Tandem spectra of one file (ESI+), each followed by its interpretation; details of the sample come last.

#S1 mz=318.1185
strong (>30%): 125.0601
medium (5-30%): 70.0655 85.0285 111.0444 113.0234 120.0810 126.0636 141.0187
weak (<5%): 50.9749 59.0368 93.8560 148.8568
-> Best ion formula, uncertain: C13H20NO8+. RT 130 s.
Annotated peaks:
141.0187 C6H5O4+
125.0601 C7H9O2+
113.0234 C5H5O3+
111.0444 C6H7O2+
85.0285 C4H5O2+

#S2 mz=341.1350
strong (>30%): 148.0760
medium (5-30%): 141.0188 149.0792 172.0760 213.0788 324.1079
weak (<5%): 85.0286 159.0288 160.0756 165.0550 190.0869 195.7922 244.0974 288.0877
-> Likely formula C15H17NO7 ([M+NH4]+, ion C15H21N2O7+). RT 130 s.
Annotated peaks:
324.1079 C15H18NO7+
213.0788 C13H11NO2+•
172.0760 C11H10NO+
148.0760 C9H10NO+
141.0188 C6H5O4+

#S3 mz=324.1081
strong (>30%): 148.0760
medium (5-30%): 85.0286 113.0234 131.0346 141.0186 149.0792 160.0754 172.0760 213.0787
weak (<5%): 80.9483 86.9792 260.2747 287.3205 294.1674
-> Likely formula C15H17NO7 ([M+H]+, ion C15H18NO7+). Likely class: Organooxygen compounds. RT 132 s.
Annotated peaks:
213.0787 C13H11NO2+•
172.0760 C11H10NO+
160.0754 C10H10NO+
148.0760 C9H10NO+
141.0186 C6H5O4+
131.0346 C5H7O4+
113.0234 C5H5O3+
85.0286 C4H5O2+

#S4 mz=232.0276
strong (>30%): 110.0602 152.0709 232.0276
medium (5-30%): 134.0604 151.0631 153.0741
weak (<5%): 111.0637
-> Composition C8H10NO5S+; not identified further. Likely class: Organic sulfuric acids and derivatives. RT 133 s.
Annotated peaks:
232.0276 C8H10NO5S+ precursor
152.0709 C8H10NO2+
134.0604 C8H8NO+
110.0602 C6H8NO+

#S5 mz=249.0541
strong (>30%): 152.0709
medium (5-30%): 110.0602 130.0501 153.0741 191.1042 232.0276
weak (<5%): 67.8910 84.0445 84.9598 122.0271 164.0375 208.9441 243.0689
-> [M+NH4]+ of C8H9NO5S: Paracetamol sulfate, CC(=O)Nc1ccc(OS(=O)(=O)O)cc1, or an isomer much like it. Likely class: Organic sulfuric acids and derivatives. RT 133 s.
Ranked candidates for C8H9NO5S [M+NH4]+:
Paracetamol sulfate, CC(=O)Nc1ccc(OS(=O)(=O)O)cc1, p=0.46
not listed, p=0.54
Annotated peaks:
232.0276 C8H10NO5S+
152.0709 C8H10NO2+
130.0501 C5H8NO3+
110.0602 C6H8NO+

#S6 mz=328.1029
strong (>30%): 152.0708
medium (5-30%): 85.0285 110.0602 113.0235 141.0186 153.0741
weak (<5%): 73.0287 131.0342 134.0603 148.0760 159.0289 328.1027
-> Putatively Acetaminophen glucuronide (C14H17NO8, [M+H]+): CC(=O)Nc1ccc(OC2OC(C(=O)O)C(O)C(O)C2O)cc1 Regioisomers cannot be ruled out by MS2. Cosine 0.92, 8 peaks. RT 139 s.
Annotated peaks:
328.1027 C14H18NO8+ precursor
159.0289 C6H7O5+
152.0708 C8H10NO2+
141.0186 C6H5O4+
131.0342 C5H7O4+
113.0235 C5H5O3+
110.0602 C6H8NO+
85.0285 C4H5O2+
73.0287 C3H5O2+

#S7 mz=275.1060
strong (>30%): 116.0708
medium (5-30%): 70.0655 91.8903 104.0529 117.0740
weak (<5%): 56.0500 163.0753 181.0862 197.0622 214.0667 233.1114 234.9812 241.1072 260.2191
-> Likely formula C11H18N2O4S ([M+H]+, ion C11H19N2O4S+). Likely class: Carboxylic acids and derivatives. RT 141 s.
Ranked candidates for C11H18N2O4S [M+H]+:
CSCCC(NC=O)C(=O)N1CCCC1C(=O)O (in silico), p=0.23
not listed, p=0.77
Annotated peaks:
181.0862 C10H13O3+
116.0708 C5H10NO2+
104.0529 C4H10NS+
70.0655 C4H8N+
56.0500 C3H6N+

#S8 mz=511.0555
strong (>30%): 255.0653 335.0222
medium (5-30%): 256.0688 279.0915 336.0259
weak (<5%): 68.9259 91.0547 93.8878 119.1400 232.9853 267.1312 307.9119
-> Likely formula C21H18O13S ([M+H]+, ion C21H19O13S+). RT 141 s.
Ranked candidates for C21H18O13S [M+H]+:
Daidzein 7-glucuronide-4'-sulfate, O=C(O)C1OC(Oc2ccc3c(=O)c(-c4ccc(OS(=O)(=O)O)cc4)coc3c2)C(O)C(O)C1O, p=0.23
Daidzein 4'-glucuronide-7-sulfate, O=C(O)C1OC(Oc2ccc(-c3coc4cc(OS(=O)(=O)O)ccc4c3=O)cc2)C(O)C(O)C1O, p=0.06
not listed, p=0.71
Annotated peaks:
335.0222 C15H11O7S+
255.0653 C15H11O4+

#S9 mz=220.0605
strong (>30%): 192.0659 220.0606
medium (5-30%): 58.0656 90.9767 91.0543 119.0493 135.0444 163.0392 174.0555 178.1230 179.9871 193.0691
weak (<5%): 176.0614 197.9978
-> Likely formula C11H9NO4 ([M+H]+, ion C11H10NO4+). RT 142 s.
Ranked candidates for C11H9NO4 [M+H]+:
4-hydroxy-8-methoxyquinoline-2-carboxylic acid, COc1cccc2c(O)cc(C(=O)O)nc12, p=0.43
COc1cc(C(=O)O)nc2c(O)cccc12, p=0.06
6-Methoxykynurenic acid, COc1ccc2[nH]c(C(=O)O)cc(=O)c2c1, p=0.04
7-Methoxy-4-oxo-1,4-dihydroquinoline-2-carboxylic acid, COc1ccc2c(=O)cc(C(=O)O)[nH]c2c1, p=0.04
not listed, p=0.43
Annotated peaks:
220.0606 C11H10NO4+ precursor
192.0659 C10H10NO3+
174.0555 C10H8NO2+
163.0392 C9H7O3+
135.0444 C8H7O2+
119.0493 C8H7O+
91.0543 C7H7+

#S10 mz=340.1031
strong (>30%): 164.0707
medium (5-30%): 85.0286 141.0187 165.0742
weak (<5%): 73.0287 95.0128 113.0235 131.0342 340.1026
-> Composition C15H18NO8+; not identified further. Likely class: Organooxygen compounds. RT 146 s.
Annotated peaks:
340.1026 C15H18NO8+ precursor
164.0707 C9H10NO2+
141.0187 C6H5O4+
113.0235 C5H5O3+
85.0286 C4H5O2+

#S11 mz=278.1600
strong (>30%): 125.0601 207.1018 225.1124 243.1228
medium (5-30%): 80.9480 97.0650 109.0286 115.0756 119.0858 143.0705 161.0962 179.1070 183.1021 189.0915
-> Likely formula C12H20O6 ([M+NH4]+, ion C12H24NO6+). RT 148 s.
Annotated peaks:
243.1228 C12H19O5+
225.1124 C12H17O4+
207.1018 C12H15O3+
189.0915 C12H13O2+
183.1021 C10H15O3+
179.1070 C11H15O2+
161.0962 C11H13O+
143.0705 C7H11O3+
125.0601 C7H9O2+
119.0858 C9H11+
115.0756 C6H11O2+
109.0286 C6H5O2+
97.0650 C6H9O+

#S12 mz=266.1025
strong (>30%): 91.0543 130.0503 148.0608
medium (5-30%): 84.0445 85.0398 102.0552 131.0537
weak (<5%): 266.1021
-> [M+H]+ of N-Phenylacetylglutamic acid (C13H15NO5); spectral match. C(=O)(Cc1ccccc1)NC(CCC(=O)O)C(=O)O. Compound class: Organic acids and derivatives / Carboxylic acids and derivatives. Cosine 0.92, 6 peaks. RT 149 s.
Annotated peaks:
266.1021 C13H16NO5+ precursor
148.0608 C5H10NO4+ from *NC(CCC(=O)O)C(=O)O
130.0503 C5H8NO3+
102.0552 C4H8NO2+
91.0543 C7H7+ benzyl/tropylium
84.0445 C4H6NO+

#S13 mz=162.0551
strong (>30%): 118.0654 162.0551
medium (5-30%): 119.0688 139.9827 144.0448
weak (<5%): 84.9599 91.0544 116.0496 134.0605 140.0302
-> Composition C9H8NO2+; not identified further. Likely class: Indoles and derivatives. RT 150 s.
Ranked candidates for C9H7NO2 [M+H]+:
Indole-3-carboxylic acid, O=C(O)c1c[nH]c2ccccc12, p=0.30
not listed, p=0.70
Annotated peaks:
162.0551 C9H8NO2+ precursor
144.0448 C9H6NO+
118.0654 C8H8N+
116.0496 C8H6N+

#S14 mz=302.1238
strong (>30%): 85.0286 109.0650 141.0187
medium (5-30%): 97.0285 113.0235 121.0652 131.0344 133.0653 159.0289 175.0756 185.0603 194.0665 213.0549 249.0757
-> C13H16O7, seen as [M+NH4]+. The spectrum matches P-cresol glucuronide, Cc1ccc(OC2OC(C(=O)O)C(O)C(O)C2O)cc1 (MSI level 2). Stereochemistry is not determined. Class: Organic oxygen compounds / Organooxygen compounds. RT 150 s.
Annotated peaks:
249.0757 C13H13O5+
213.0549 C13H9O3+
194.0665 C6H12NO6+
185.0603 C12H9O2+
175.0756 C11H11O2+
159.0289 C6H7O5+
141.0187 C6H5O4+
133.0653 C9H9O+
131.0344 C5H7O4+
121.0652 C8H9O+
113.0235 C5H5O3+
109.0650 C7H9O+
97.0285 C5H5O2+
85.0286 C4H5O2+

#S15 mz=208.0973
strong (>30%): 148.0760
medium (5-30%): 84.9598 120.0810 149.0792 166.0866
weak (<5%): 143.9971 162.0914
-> Likely formula C11H13NO3 ([M+H]+, ion C11H14NO3+). RT 159 s.
Annotated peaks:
166.0866 C9H12NO2+
148.0760 C9H10NO+
120.0810 C8H10N+

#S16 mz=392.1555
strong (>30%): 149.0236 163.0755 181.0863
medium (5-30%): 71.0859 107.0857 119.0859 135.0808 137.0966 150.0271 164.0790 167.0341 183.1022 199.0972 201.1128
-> Likely formula C16H22O10 ([M+NH4]+, ion C16H26NO10+). RT 166 s.
Ranked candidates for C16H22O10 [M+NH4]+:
CC(=CC1C(C(=O)OC2OC(C(=O)O)C(O)C(O)C2O)C1(C)C)C(=O)O, p=0.13
not listed, p=0.87
Annotated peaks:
201.1128 C10H17O4+
199.0972 C10H15O4+
183.1022 C10H15O3+
181.0863 C10H13O3+
167.0341 C8H7O4+
163.0755 C10H11O2+
149.0236 C8H5O3+
137.0966 C9H13O+
135.0808 C9H11O+
119.0859 C9H11+
107.0857 C8H11+
71.0859 C5H11+

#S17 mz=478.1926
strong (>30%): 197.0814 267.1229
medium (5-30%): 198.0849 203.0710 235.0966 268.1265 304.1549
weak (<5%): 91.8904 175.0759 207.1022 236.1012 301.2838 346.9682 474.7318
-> Likely formula C20H28O12 ([M+NH4]+, ion C20H32NO12+). RT 167 s.
Annotated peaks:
304.1549 C17H22NO4+
267.1229 C14H19O5+
235.0966 C13H15O4+
207.1022 C12H15O3+
203.0710 C12H11O3+
197.0814 C10H13O4+

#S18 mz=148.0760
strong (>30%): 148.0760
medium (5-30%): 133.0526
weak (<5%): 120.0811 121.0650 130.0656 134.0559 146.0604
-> Composition C9H10NO+; not identified further. Likely class: Indoles and derivatives. RT 168 s.
Annotated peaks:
148.0760 C9H10NO+ precursor
133.0526 C8H7NO+•
130.0656 C9H8N+
120.0811 C8H10N+

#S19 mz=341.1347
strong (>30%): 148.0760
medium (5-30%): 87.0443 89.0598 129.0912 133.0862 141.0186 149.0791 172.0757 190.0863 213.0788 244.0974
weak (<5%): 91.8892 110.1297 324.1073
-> Likely formula C15H17NO7 ([M+NH4]+, ion C15H21N2O7+). RT 169 s.
Annotated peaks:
244.0974 C14H14NO3+
213.0788 C13H11NO2+•
190.0863 C11H12NO2+
172.0757 C11H10NO+
148.0760 C9H10NO+
141.0186 C6H5O4+
133.0862 C6H13O3+
129.0912 C7H13O2+
89.0598 C4H9O2+
87.0443 C4H7O2+

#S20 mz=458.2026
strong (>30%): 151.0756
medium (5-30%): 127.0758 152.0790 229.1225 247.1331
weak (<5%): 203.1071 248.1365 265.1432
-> Likely formula C21H28O10 ([M+NH4]+, ion C21H32NO10+). Likely class: Organooxygen compounds. RT 171 s.
Ranked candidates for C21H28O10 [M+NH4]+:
gamma-CEHC glucuronide, Cc1c(OC2OC(C(=O)O)C(O)C(O)C2O)cc2c(c1C)OC(C)(CCC(=O)O)CC2, p=0.45
not listed, p=0.55
Annotated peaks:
247.1331 C15H19O3+
229.1225 C15H17O2+
151.0756 C9H11O2+
127.0758 C7H11O2+

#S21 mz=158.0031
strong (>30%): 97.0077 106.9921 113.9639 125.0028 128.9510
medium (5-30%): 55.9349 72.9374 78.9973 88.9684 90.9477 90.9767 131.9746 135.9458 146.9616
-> Unassigned. RT 177 s.

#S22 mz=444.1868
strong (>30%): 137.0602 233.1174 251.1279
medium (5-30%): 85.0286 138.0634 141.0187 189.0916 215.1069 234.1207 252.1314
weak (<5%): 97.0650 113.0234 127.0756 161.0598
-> Likely formula C20H26O10 ([M+NH4]+, ion C20H30NO10+). RT 179 s.
Ranked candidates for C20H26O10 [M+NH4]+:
delta-CEHC glucuronide, Cc1cc(OC2OC(C(=O)O)C(O)C(O)C2O)cc2c1OC(C)(CCC(=O)O)CC2, p=0.13
not listed, p=0.87
Annotated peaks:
251.1279 C14H19O4+
233.1174 C14H17O3+
215.1069 C14H15O2+
189.0916 C12H13O2+
141.0187 C6H5O4+
137.0602 C8H9O2+
85.0286 C4H5O2+

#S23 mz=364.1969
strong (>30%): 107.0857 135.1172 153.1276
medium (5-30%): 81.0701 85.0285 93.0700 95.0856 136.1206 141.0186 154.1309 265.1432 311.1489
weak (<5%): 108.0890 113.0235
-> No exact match. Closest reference: 2-(hydroxymethyl)-6-[4-(hydroxymethyl)-1-propan-2-ylcyclohex-3-en-1-yl]oxyoxane-3,4,5-triol, CC(C)C1(OC2OC(CO)C(O)C(O)C2O)CC=C(CO)CC1 ([M+NH4]+ 350.2173), shifted by +13.9793 (+O -H2). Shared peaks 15, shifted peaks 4. That gives C16H26O8 ([M+NH4]+). The scaffold is a hypothesis. RT 179 s.
Annotated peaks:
311.1489 C16H23O6+
153.1276 C10H17O+
141.0186 C6H5O4+
135.1172 C10H15+
107.0857 C8H11+
95.0856 C7H11+
93.0700 C7H9+
85.0285 C4H5O2+
81.0701 C6H9+

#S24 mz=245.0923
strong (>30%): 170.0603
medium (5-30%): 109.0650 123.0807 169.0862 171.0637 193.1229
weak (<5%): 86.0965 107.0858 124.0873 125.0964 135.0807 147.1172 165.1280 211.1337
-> Likely formula C13H12N2O3 ([M+H]+, ion C13H13N2O3+). Likely class: Carboxylic acids and derivatives. RT 179 s.
Ranked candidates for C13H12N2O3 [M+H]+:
2-[3-(1H-indol-2-yl)prop-2-enoylamino]acetic acid, O=C(O)CNC(=O)C=Cc1cc2ccccc2[nH]1, p=0.21
Indolyl-3-acryloylglycine, O=C(O)CNC(=O)C=Cc1c[nH]c2ccccc12, p=0.20
not listed, p=0.59
Annotated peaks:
170.0603 C11H8NO+
109.0650 C7H9O+

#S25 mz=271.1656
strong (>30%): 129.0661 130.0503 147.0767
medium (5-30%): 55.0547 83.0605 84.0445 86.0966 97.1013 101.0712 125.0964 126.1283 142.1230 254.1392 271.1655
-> Likely formula C13H22N2O4 ([M+H]+, ion C13H23N2O4+). Likely class: Carboxylic acids and derivatives. RT 180 s.
Annotated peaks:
271.1655 C13H23N2O4+ precursor
254.1392 C13H20NO4+
147.0767 C5H11N2O3+
142.1230 C8H16NO+
130.0503 C5H8NO3+
129.0661 C5H9N2O2+
126.1283 C8H16N+
125.0964 C8H13O+
101.0712 C4H9N2O+
97.1013 C7H13+
86.0966 C5H12N+
84.0445 C4H6NO+
83.0605 C4H7N2+
55.0547 C4H7+

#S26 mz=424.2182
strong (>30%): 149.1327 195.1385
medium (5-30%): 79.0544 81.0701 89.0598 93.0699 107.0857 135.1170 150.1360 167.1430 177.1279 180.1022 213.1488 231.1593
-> Likely formula C18H30O10 ([M+NH4]+, ion C18H34NO10+). RT 182 s.
Annotated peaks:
231.1593 C12H23O4+
213.1488 C12H21O3+
195.1385 C12H19O2+
180.1022 C10H14NO2+
177.1279 C12H17O+
167.1430 C11H19O+
149.1327 C11H17+
135.1170 C10H15+
107.0857 C8H11+
93.0699 C7H9+
89.0598 C4H9O2+
81.0701 C6H9+
79.0544 C6H7+

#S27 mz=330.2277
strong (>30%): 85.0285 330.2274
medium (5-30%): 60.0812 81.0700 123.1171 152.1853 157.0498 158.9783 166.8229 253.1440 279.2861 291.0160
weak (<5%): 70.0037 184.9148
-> [M+H]+ of CAR 10:1;O, C17H31NO5 (rule-based lipid annotation). RT 183 s.
Annotated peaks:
330.2274 C17H32NO5+ precursor
253.1440 C14H21O4+
157.0498 C7H9O4+
123.1171 C9H15+
85.0285 C4H5O2+
81.0700 C6H9+
60.0812 C3H10N+

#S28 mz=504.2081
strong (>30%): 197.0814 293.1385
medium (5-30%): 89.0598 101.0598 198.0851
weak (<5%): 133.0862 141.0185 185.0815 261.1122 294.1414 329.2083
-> Likely formula C22H30O12 ([M+NH4]+, ion C22H34NO12+). RT 184 s.
Annotated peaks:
293.1385 C16H21O5+
197.0814 C10H13O4+
101.0598 C5H9O2+
89.0598 C4H9O2+

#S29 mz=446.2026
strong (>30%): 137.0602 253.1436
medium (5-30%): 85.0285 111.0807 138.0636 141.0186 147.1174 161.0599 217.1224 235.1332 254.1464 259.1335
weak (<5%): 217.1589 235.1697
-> Likely formula C20H28O10 ([M+NH4]+, ion C20H32NO10+). RT 192 s.
Annotated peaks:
253.1436 C14H21O4+
235.1697 C15H23O2+
235.1332 C14H19O3+
217.1589 C15H21O+
217.1224 C14H17O2+
161.0599 C10H9O2+
147.1174 C11H15+
141.0186 C6H5O4+
137.0602 C8H9O2+
111.0807 C7H11O+
85.0285 C4H5O2+

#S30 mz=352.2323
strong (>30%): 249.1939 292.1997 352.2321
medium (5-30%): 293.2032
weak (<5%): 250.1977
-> Unassigned. RT 192 s.

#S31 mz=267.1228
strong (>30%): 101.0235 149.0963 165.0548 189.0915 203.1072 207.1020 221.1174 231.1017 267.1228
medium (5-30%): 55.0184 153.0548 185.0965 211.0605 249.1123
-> Best ion formula, uncertain: C14H19O5+. RT 194 s.
Annotated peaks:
267.1228 C14H19O5+ precursor
249.1123 C14H17O4+
231.1017 C14H15O3+
221.1174 C13H17O3+
211.0605 C10H11O5+
207.1020 C12H15O3+
203.1072 C13H15O2+
189.0915 C12H13O2+
185.0965 C13H13O+
165.0548 C9H9O3+
153.0548 C8H9O3+
149.0963 C10H13O+
101.0235 C4H5O3+
55.0184 C3H3O+

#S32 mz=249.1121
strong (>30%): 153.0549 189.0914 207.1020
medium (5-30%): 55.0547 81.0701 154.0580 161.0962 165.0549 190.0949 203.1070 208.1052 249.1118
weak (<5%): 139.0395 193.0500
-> Composition C14H17O4+; not identified further. RT 195 s.
Annotated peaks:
249.1118 C14H17O4+ precursor
207.1020 C12H15O3+
203.1070 C13H15O2+
193.0500 C10H9O4+
189.0914 C12H13O2+
165.0549 C9H9O3+
161.0962 C11H13O+
153.0549 C8H9O3+
81.0701 C6H9+
55.0547 C4H7+

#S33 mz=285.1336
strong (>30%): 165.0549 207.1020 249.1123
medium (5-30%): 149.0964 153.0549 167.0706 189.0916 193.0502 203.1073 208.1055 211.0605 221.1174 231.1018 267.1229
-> Likely formula C14H20O6 ([M+H]+, ion C14H21O6+). RT 195 s.
Ranked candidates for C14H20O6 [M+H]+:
Cc1c(CCCC(C)O)oc(CCC(=O)O)c1C(=O)O, p=0.21
not listed, p=0.79
Annotated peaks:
267.1229 C14H19O5+
249.1123 C14H17O4+
231.1018 C14H15O3+
221.1174 C13H17O3+
211.0605 C10H11O5+
207.1020 C12H15O3+
203.1073 C13H15O2+
189.0916 C12H13O2+
167.0706 C9H11O3+
165.0549 C9H9O3+
153.0549 C8H9O3+
149.0964 C10H13O+
